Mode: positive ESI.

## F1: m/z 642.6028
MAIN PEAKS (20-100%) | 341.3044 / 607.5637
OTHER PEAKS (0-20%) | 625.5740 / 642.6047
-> Fragments are those of a diacylglycerol. Mass fits DG 18:0_18:0, C39H76O5, as [M+NH4]+. Observed at 8.8 min.
Peak assignments: 341.3044: C21H41O3+; 607.5637: C39H75O4+; 642.6047: precursor

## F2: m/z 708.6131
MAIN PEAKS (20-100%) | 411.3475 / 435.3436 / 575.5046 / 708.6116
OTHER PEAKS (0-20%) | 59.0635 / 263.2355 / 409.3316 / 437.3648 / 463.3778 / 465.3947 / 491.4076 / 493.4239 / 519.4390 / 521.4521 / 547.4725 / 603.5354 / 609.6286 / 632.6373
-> [M+NH4]+ of TG 40:2, C43H78O6 (rule-based lipid annotation). Observed at 8.9 min.
Peak assignments: 409.3316: C25H45O4+; 411.3475: C25H47O4+; 437.3648: C27H49O4+; 463.3778: C29H51O4+; 465.3947: C29H53O4+; 491.4076: C31H55O4+; 493.4239: C31H57O4+; 519.4390: C33H59O4+; 547.4725: C35H63O4+; 575.5046: C37H67O4+; 603.5354: C39H71O4+; 708.6116: precursor

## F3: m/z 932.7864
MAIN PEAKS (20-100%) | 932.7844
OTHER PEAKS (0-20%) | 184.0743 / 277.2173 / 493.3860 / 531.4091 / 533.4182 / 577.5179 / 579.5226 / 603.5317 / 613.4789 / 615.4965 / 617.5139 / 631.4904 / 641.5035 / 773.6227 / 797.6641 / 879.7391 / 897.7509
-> C57H102O8, [M+NH4]+: TG 54:4;O2 or an isomer (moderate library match). (triacylglycerol). Observed at 8.9 min.
Peak assignments: 277.2173: C18H29O2+; 493.3860: C37H49+; 773.6227: C47H83NO7+•; 897.7509: C57H101O7+; 932.7844: precursor

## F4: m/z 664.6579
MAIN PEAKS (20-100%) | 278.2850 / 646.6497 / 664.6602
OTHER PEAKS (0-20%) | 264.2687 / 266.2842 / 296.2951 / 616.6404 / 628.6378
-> Composition C43H86NO3+; not identified further. Class: Sphingolipids. Observed at 9.0 min.
Peak assignments: 264.2687: C18H34N+; 266.2842: C18H36N+; 278.2850: C19H36N+; 296.2951: C19H38NO+; 628.6378: C43H82NO+; 646.6497: C43H84NO2+; 664.6602: precursor

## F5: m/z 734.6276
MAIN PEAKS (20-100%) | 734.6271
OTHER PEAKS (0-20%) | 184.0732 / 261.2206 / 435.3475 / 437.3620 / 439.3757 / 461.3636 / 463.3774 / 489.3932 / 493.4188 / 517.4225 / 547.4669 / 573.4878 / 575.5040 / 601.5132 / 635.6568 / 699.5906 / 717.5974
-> triacylglycerol; TG 42:3; C45H80O6; [M+NH4]+. Only the total of carbons and double bonds is known. Observed at 9.0 min.
Peak assignments: 261.2206: C18H29O+; 435.3475: C27H47O4+; 437.3620: C27H49O4+; 461.3636: C29H49O4+; 463.3774: C29H51O4+; 489.3932: C31H53O4+; 573.4878: C37H65O4+; 575.5040: C37H67O4+; 699.5906: C45H79O5+; 734.6271: precursor

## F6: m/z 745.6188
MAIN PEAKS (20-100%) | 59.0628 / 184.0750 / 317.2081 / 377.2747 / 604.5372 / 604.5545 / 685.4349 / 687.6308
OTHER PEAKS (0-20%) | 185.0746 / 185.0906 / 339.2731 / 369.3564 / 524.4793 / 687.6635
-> Level 3: SM 37:1;O2 | C42H85N2O6P | [M+H]+. Observed at 9.0 min.
Peak assignments: 184.0750: C12H10NO+

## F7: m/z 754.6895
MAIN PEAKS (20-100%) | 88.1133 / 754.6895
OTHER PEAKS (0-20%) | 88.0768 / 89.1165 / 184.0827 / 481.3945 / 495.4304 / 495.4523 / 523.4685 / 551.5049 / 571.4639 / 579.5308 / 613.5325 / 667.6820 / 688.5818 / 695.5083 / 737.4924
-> Composition C46H92NO6+; not identified further. Class: Glycerolipids. Observed at 9.1 min.
Peak assignments: 551.5049: C35H67O4+; 754.6895: precursor

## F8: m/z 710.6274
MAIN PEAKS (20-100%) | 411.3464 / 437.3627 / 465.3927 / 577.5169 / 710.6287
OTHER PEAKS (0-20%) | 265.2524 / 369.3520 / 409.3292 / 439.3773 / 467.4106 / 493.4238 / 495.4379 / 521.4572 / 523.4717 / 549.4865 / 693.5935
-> Level 3: TG 40:1 | C43H80O6 | [M+NH4]+. Observed at 9.2 min.
Peak assignments: 369.3520: C27H45+; 411.3464: C25H47O4+; 437.3627: C27H49O4+; 439.3773: C27H51O4+; 465.3927: C29H53O4+; 467.4106: C29H55O4+; 493.4238: C31H57O4+; 521.4572: C33H61O4+; 523.4717: C33H63O4+; 549.4865: C35H65O4+; 577.5169: C37H69O4+; 710.6287: precursor

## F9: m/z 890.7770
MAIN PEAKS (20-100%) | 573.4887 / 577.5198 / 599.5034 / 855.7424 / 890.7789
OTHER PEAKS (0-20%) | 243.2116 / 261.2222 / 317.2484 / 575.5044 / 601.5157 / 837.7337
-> Likely formula C55H100O7 ([M+NH4]+, ion C55H104NO7+). Observed at 9.2 min.
Peak assignments: 261.2222: C18H29O+; 573.4887: C37H65O4+; 575.5044: C37H67O4+; 577.5198: C37H69O4+; 837.7337: C55H97O5+; 855.7424: C55H99O6+; 890.7789: precursor

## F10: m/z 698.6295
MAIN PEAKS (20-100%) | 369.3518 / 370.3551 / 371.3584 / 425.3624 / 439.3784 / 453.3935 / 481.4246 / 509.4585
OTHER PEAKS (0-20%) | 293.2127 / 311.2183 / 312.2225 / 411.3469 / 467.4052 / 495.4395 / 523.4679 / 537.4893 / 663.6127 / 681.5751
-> Level 3: TG 39:0 | C42H80O6 | [M+NH4]+. Observed at 9.3 min.
Peak assignments: 293.2127: C18H29O3+; 369.3518: C27H45+; 411.3469: C25H47O4+; 425.3624: C26H49O4+; 439.3784: C27H51O4+; 453.3935: C28H53O4+; 481.4246: C30H57O4+; 495.4395: C31H59O4+; 509.4585: C32H61O4+; 537.4893: C34H65O4+

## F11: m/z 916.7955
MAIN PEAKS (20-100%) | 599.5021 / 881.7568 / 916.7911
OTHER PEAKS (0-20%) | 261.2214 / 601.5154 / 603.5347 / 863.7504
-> Tentative composition C57H106NO7+. Observed at 9.3 min.
Peak assignments: 599.5021: C39H67O4+; 603.5347: C39H71O4+; 863.7504: C57H99O5+; 881.7568: C57H101O6+; 916.7911: precursor

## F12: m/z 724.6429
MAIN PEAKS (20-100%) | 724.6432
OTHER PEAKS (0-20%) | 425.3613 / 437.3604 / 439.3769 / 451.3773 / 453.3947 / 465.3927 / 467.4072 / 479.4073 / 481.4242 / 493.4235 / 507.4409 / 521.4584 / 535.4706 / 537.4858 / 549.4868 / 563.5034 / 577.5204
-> Lipid: TG 41:1 (C44H82O6, [M+NH4]+). Observed at 9.3 min.
Peak assignments: 425.3613: C26H49O4+; 439.3769: C27H51O4+; 451.3773: C28H51O4+; 453.3947: C28H53O4+; 465.3927: C29H53O4+; 481.4242: C30H57O4+; 493.4235: C31H57O4+; 507.4409: C32H59O4+; 521.4584: C33H61O4+; 535.4706: C34H63O4+; 537.4858: C34H65O4+; 549.4868: C35H65O4+; 563.5034: C36H67O4+; 577.5204: C37H69O4+; 724.6432: precursor

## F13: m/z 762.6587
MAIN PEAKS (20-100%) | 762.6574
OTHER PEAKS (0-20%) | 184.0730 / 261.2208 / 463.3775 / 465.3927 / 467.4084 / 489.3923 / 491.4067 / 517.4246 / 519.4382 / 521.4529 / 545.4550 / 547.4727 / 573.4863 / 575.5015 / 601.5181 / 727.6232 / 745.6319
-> Lipid: TG 44:3 (C47H84O6, [M+NH4]+). Observed at 9.4 min.
Peak assignments: 261.2208: C18H29O+; 463.3775: C29H51O4+; 465.3927: C29H53O4+; 467.4084: C29H55O4+; 489.3923: C31H53O4+; 517.4246: C33H57O4+; 545.4550: C35H61O4+; 547.4727: C35H63O4+; 573.4863: C37H65O4+; 575.5015: C37H67O4+; 601.5181: C39H69O4+; 727.6232: C47H83O5+; 745.6319: C47H85O6+; 762.6574: precursor

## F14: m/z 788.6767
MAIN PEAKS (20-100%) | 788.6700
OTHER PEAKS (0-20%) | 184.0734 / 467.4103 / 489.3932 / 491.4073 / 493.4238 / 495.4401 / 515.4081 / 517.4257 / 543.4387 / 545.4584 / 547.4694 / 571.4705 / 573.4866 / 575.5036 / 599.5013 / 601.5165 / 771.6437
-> Level 3: TG 46:4 | C49H86O6 | [M+NH4]+. Observed at 9.4 min.
Peak assignments: 467.4103: C29H55O4+; 489.3932: C31H53O4+; 493.4238: C31H57O4+; 495.4401: C31H59O4+; 515.4081: C33H55O4+; 517.4257: C33H57O4+; 543.4387: C35H59O4+; 545.4584: C35H61O4+; 571.4705: C37H63O4+; 573.4866: C37H65O4+; 575.5036: C37H67O4+; 599.5013: C39H67O4+; 601.5165: C39H69O4+; 788.6700: precursor

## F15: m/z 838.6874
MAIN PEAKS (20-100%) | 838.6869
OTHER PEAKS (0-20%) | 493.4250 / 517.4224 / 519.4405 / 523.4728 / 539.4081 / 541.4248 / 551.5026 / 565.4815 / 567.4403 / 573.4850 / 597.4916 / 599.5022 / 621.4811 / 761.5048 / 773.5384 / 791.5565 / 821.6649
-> triacylglycerol; TG 50:7; C53H88O6; [M+NH4]+. Observed at 9.4 min.
Peak assignments: 493.4250: C31H57O4+; 519.4405: C33H59O4+; 523.4728: C33H63O4+; 539.4081: C35H55O4+; 541.4248: C35H57O4+; 551.5026: C35H67O4+; 565.4815: C35H65O5+; 567.4403: C37H59O4+; 597.4916: C39H65O4+; 599.5022: C39H67O4+; 821.6649: C53H89O6+; 838.6869: precursor

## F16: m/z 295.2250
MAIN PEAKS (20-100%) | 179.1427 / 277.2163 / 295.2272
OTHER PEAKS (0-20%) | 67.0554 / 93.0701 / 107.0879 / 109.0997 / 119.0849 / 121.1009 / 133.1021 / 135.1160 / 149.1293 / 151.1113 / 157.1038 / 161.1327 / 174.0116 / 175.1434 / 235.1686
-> Composition C18H31O3+; not identified further. Observed at 9.5 min.
Peak assignments: 67.0554: C5H7+; 93.0701: C7H9+; 119.0849: C9H11+; 121.1009: C9H13+; 133.1021: C10H13+; 151.1113: C10H15O+; 161.1327: C12H17+; 179.1427: C12H19O+; 235.1686: C15H23O2+; 277.2163: C18H29O2+; 295.2272: precursor

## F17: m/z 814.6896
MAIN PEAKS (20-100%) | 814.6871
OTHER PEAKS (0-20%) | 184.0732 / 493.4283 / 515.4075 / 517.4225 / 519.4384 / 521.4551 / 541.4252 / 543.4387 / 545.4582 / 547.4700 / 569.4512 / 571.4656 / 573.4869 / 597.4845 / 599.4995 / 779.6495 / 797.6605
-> Lipid: TG 48:5 (C51H88O6, [M+NH4]+). Observed at 9.5 min.
Peak assignments: 515.4075: C33H55O4+; 521.4551: C33H61O4+; 541.4252: C35H57O4+; 543.4387: C35H59O4+; 545.4582: C35H61O4+; 547.4700: C35H63O4+; 573.4869: C37H65O4+; 814.6871: precursor

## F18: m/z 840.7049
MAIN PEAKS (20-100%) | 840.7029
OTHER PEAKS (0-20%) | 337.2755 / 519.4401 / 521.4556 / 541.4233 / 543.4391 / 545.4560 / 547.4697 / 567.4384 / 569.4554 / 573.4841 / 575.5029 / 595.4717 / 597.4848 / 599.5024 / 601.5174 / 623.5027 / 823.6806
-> [M+NH4]+ of TG 50:6, C53H90O6 (rule-based lipid annotation). Observed at 9.6 min.
Peak assignments: 337.2755: C21H37O3+; 519.4401: C33H59O4+; 521.4556: C33H61O4+; 541.4233: C35H57O4+; 543.4391: C35H59O4+; 545.4560: C35H61O4+; 567.4384: C37H59O4+; 569.4554: C37H61O4+; 575.5029: C37H67O4+; 595.4717: C39H63O4+; 599.5024: C39H67O4+; 601.5174: C39H69O4+; 623.5027: C41H67O4+; 823.6806: C53H91O6+; 840.7029: precursor

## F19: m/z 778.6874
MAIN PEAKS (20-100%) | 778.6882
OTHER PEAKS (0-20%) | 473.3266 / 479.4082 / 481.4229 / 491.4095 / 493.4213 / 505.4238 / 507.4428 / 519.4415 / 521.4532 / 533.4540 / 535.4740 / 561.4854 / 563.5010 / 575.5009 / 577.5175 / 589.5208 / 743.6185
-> Level 3: TG 45:2 | C48H88O6 | [M+NH4]+. Observed at 9.7 min.
Peak assignments: 479.4082: C30H55O4+; 491.4095: C31H55O4+; 505.4238: C32H57O4+; 507.4428: C32H59O4+; 519.4415: C33H59O4+; 535.4740: C34H63O4+; 561.4854: C36H65O4+; 563.5010: C36H67O4+; 577.5175: C37H69O4+; 589.5208: C38H69O4+; 778.6882: precursor

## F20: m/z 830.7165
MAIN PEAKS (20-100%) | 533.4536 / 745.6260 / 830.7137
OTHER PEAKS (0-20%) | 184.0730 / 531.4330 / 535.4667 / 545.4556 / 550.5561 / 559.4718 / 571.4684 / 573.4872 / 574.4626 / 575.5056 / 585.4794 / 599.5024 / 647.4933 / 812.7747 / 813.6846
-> The ion is best explained as C52H96NO6+. Observed at 9.7 min.
Peak assignments: 184.0730: C9H12O4+•; 545.4556: C35H61O4+; 550.5561: C36H72NO2+; 559.4718: C36H63O4+; 573.4872: C37H65O4+; 575.5056: C37H67O4+; 599.5024: C39H67O4+; 745.6260: C46H83NO6+•

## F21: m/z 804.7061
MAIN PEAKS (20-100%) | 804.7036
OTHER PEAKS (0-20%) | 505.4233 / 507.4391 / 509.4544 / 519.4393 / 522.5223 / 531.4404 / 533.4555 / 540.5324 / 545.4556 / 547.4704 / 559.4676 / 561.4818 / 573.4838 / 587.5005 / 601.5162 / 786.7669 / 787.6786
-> Composition C50H94NO6+; not identified further. Class: Glycerolipids. Observed at 9.8 min.
Peak assignments: 505.4233: C32H57O4+; 507.4391: C32H59O4+; 509.4544: C32H61O4+; 519.4393: C33H59O4+; 522.5223: C34H68NO2+; 531.4404: C34H59O4+; 533.4555: C34H61O4+; 545.4556: C35H61O4+; 547.4704: C35H63O4+; 787.6786: C50H91O6+; 804.7036: precursor

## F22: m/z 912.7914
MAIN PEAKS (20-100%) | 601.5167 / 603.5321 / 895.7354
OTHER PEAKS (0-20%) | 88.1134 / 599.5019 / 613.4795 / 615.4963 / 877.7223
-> Likely formula C58H102O6 ([M+NH4]+, ion C58H106NO6+). Class: Glycerolipids. Observed at 9.8 min.
Peak assignments: 601.5167: C39H69O4+; 603.5321: C39H71O4+

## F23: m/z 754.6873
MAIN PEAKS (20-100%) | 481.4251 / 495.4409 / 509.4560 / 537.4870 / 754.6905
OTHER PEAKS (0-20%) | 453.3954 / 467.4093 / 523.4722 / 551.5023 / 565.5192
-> Lipid: TG 43:0 (C46H88O6, [M+NH4]+). Observed at 9.9 min.
Peak assignments: 453.3954: C28H53O4+; 467.4093: C29H55O4+; 481.4251: C30H57O4+; 495.4409: C31H59O4+; 509.4560: C32H61O4+; 523.4722: C33H63O4+; 537.4870: C34H65O4+; 551.5023: C35H67O4+; 565.5192: C36H69O4+; 754.6905: precursor

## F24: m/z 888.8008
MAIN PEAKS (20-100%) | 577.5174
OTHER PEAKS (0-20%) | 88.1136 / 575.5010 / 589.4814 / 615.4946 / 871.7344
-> Likely formula C56H102O6 ([M+NH4]+, ion C56H106NO6+). Observed at 10.0 min.
Peak assignments: 575.5010: C37H67O4+; 577.5174: C37H69O4+

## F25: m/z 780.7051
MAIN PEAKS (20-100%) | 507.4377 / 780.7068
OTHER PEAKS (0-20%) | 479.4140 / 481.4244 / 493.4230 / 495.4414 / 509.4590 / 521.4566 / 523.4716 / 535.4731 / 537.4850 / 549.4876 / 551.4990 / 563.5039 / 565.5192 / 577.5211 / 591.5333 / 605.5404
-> Lipid: TG 45:1 (C48H90O6, [M+NH4]+). Observed at 10.0 min.
Peak assignments: 481.4244: C30H57O4+; 493.4230: C31H57O4+; 495.4414: C31H59O4+; 509.4590: C32H61O4+; 521.4566: C33H61O4+; 523.4716: C33H63O4+; 535.4731: C34H63O4+; 549.4876: C35H65O4+; 563.5039: C36H67O4+; 565.5192: C36H69O4+; 577.5211: C37H69O4+; 591.5333: C38H71O4+; 780.7068: precursor

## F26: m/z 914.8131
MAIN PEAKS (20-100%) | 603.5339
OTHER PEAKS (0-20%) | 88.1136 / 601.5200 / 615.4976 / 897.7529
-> Likely formula C58H104O6 ([M+NH4]+, ion C58H108NO6+). Class: Glycerolipids. Observed at 10.0 min.
Peak assignments: 601.5200: C39H69O4+; 603.5339: C39H71O4+; 615.4976: C39H67O5+

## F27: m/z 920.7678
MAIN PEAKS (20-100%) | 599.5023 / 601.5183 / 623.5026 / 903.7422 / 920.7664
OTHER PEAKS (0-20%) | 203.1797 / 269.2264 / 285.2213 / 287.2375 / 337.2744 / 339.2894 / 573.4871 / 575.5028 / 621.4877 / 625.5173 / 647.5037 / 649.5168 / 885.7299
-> Level 3: TG 56:8 | C59H98O6 | [M+NH4]+. Observed at 10.0 min.
Peak assignments: 203.1797: C15H23+; 269.2264: C20H29+; 285.2213: C20H29O+; 287.2375: C20H31O+; 337.2744: C21H37O3+; 339.2894: C21H39O3+; 573.4871: C37H65O4+; 575.5028: C37H67O4+; 599.5023: C39H67O4+; 601.5183: C39H69O4+; 621.4877: C41H65O4+; 623.5026: C41H67O4+; 625.5173: C41H69O4+; 647.5037: C43H67O4+; 649.5168: C43H69O4+; 885.7299: C59H97O5+; 903.7422: C59H99O6+; 920.7664: precursor

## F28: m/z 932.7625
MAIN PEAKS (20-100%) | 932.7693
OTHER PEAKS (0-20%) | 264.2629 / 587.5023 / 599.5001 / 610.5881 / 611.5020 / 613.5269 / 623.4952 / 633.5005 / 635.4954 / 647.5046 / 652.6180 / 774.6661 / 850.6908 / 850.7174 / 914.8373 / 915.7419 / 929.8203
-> [M+NH4]+ of TG 57:9, C60H98O6 (rule-based lipid annotation). Observed at 10.0 min.
Peak assignments: 587.5023: C38H67O4+; 611.5020: C40H67O4+; 623.4952: C40H65NO4+•; 635.4954: C41H65NO4+•; 647.5046: C43H67O4+; 774.6661: C48H88NO6+; 850.6908: C54H92NO6+; 915.7419: C60H99O6+; 932.7693: precursor

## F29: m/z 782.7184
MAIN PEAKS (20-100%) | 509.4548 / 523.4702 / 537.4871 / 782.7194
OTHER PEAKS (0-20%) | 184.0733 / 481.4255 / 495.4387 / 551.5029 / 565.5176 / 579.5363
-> Level 3: TG 45:0 | C48H92O6 | [M+NH4]+. Observed at 10.2 min.
Peak assignments: 481.4255: C30H57O4+; 495.4387: C31H59O4+; 509.4548: C32H61O4+; 523.4702: C33H63O4+; 537.4871: C34H65O4+; 551.5029: C35H67O4+; 565.5176: C36H69O4+; 782.7194: precursor

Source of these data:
Sample origin: Rattus norvegicus
Method: RP LC-QTOF
Material: plasma
Data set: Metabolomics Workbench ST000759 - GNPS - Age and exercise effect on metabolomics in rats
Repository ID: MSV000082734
